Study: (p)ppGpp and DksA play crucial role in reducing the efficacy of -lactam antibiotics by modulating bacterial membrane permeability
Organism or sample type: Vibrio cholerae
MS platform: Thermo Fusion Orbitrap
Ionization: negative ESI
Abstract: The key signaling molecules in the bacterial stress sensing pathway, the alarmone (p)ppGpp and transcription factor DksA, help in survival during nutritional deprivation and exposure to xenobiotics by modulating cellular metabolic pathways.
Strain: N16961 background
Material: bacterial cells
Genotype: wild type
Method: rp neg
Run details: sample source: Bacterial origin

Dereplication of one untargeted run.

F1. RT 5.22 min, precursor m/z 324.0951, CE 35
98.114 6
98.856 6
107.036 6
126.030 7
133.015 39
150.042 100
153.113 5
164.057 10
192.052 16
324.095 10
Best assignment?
The ion is C12H14N5O6-. Likely class: Purine nucleosides. (p = 1.00).
Assigned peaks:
  m/z 324.095 C12H14N5O6- precursor
  m/z 192.052 C7H6N5O2-
  m/z 164.057 C6H6N5O-
  m/z 150.042 C5H4N5O-
  m/z 126.030 C4H4N3O2-
  m/z 107.036 C4H3N4-

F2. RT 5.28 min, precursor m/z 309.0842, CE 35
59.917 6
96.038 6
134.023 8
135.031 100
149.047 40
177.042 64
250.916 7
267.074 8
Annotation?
The ion is C12H13N4O6-. (p = 1.00).
Assigned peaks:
  m/z 177.042 C7H5N4O2-
  m/z 149.047 C6H5N4O-
  m/z 135.031 C5H3N4O-

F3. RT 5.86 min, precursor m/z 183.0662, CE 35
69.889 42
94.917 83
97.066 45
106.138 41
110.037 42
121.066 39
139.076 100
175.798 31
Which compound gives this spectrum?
The ion is C9H11O4-. (p = 0.94).
Candidates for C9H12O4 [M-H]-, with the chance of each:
  10% CC1=CCC(C(=O)O)C(C(=O)O)C1
  4% 3,6-dimethyl-2,4-dioxocyclohexane-1-carboxylic acid, CC1C(=O)CC(C)C(C(=O)O)C1=O
  3% 2-(3-methylpenta-2,4-dienyl)propanedioic acid, C=CC(C)=CCC(C(=O)O)C(=O)O
  83% not listed
Assigned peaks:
  m/z 139.076 C8H11O2- (loss of CO2)
  m/z 121.066 C8H9O- (loss of CH2O3)
  m/z 110.037 C6H6O2-•
  m/z 97.066 C6H9O- (loss of C3H2O3)

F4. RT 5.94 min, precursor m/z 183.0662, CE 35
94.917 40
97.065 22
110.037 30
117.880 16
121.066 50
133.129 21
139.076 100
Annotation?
Likely formula C9H12O4 ([M-H]-, ion C9H11O4-). (p = 0.96).
Assigned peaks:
  m/z 139.076 C8H11O2- (loss of CO2)
  m/z 121.066 C8H9O- (loss of CH2O3)
  m/z 110.037 C6H6O2-•
  m/z 97.065 C6H9O- (loss of C3H2O3)

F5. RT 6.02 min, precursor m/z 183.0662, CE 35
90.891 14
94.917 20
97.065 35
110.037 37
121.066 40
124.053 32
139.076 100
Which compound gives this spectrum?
Likely formula C9H12O4 ([M-H]-, ion C9H11O4-). (p = 0.97).
Assigned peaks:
  m/z 139.076 C8H11O2- (loss of CO2)
  m/z 124.053 C7H8O2-•
  m/z 121.066 C8H9O- (loss of CH2O3)
  m/z 110.037 C6H6O2-•
  m/z 97.065 C6H9O- (loss of C3H2O3)

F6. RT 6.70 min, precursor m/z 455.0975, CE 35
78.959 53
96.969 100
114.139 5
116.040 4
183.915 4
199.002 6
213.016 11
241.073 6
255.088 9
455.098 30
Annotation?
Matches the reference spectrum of flavin mononucleotide. Formula C17H21N4O9P, ion [M-H]-, structure Cc1cc2nc3c(=O)[nH]c(=O)nc-3n(CC(O)C(O)C(O)COP(=O)(O)O)c2cc1C. Class: Flavin nucleotides.
Assigned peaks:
  m/z 455.098 C17H20N4O9P- precursor
  m/z 241.073 C12H9N4O2-
  m/z 213.016 C5H10O7P-
  m/z 96.969 H2O4P- dihydrogen phosphate
  m/z 78.959 O3P- metaphosphate

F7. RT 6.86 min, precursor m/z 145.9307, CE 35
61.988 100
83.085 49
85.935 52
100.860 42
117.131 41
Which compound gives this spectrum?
Unassigned.

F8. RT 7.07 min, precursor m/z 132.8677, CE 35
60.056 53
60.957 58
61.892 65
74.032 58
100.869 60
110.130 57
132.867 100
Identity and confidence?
Unknown.

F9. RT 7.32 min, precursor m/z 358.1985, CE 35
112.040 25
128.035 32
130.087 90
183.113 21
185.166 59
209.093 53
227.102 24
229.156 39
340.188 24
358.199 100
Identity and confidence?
Likely formula C16H29N3O6 ([M-H]-, ion C16H28N3O6-). Likely class: Carboxylic acids and derivatives. (p = 0.96).
Candidates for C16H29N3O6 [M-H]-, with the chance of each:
  10% Glu-Val-Ile, CCC(C)C(NC(=O)C(NC(=O)C(N)CCC(=O)O)C(C)C)C(=O)O
  10% Glu-Val-Leu, CC(C)CC(NC(=O)C(NC(=O)C(N)CCC(=O)O)C(C)C)C(=O)O
  80% not listed
Assigned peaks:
  m/z 358.199 C16H28N3O6- precursor
  m/z 340.188 C16H26N3O5- (loss of H2O)
  m/z 229.156 C11H21N2O3-
  m/z 209.093 C10H13N2O3-
  m/z 185.166 C10H21N2O-
  m/z 183.113 C9H15N2O2-
  m/z 130.087 C6H12NO2-
  m/z 128.035 C5H6NO3-
  m/z 112.040 C5H6NO2-

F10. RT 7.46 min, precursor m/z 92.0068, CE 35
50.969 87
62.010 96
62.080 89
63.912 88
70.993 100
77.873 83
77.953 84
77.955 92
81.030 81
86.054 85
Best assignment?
Unassigned.

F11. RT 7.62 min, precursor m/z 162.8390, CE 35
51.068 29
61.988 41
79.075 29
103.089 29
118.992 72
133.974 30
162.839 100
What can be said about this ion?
Unknown.

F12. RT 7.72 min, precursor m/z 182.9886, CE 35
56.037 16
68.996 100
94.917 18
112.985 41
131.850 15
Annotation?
The ion is C3HF6O2-. Likely class: Organooxygen compounds. (p = 0.92).
Assigned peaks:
  m/z 112.985 C2F3O2- (loss of CHF3)
  m/z 68.996 CF3-

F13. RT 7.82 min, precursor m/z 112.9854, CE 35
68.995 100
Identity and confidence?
The ion is C2F3O2-. Likely class: Carboxylic acids and derivatives. Possibly formed in the source. (p = 0.97).
Assigned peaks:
  m/z 68.995 CF3- (loss of CO2)

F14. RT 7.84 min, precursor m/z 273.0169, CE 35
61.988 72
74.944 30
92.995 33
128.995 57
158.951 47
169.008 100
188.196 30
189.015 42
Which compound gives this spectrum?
No confident match or formula.

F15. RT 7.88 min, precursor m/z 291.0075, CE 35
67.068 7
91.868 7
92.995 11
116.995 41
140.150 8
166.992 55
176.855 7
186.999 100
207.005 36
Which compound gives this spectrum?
No confident match or formula.

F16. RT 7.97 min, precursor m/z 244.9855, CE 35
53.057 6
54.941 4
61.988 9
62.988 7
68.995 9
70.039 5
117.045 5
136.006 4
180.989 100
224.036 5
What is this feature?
Unassigned.

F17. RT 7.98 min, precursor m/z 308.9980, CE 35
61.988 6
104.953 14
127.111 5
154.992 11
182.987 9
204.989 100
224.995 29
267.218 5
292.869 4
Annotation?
Likely formula C6H5F7O2 ([M-H+HCOONa]-, ion C7H5F7NaO4-). Another ion of the same compound would help confirm this. (p = 0.91).
Assigned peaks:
  m/z 224.995 C6H3F5NaO2- (loss of CH2F2O2)
  m/z 182.987 C6F5O-

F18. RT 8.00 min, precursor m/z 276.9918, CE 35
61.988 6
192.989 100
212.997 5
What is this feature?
Unknown.

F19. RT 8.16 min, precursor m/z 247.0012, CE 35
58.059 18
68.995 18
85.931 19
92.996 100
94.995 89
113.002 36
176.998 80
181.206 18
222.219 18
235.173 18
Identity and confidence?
Unassigned.

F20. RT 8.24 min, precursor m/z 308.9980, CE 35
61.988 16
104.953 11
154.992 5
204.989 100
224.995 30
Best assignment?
The ion is C7H5F7NaO4-. Another ion of the same compound would help confirm this. (p = 0.94).
Assigned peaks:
  m/z 224.995 C6H3F5NaO2- (loss of CH2F2O2)
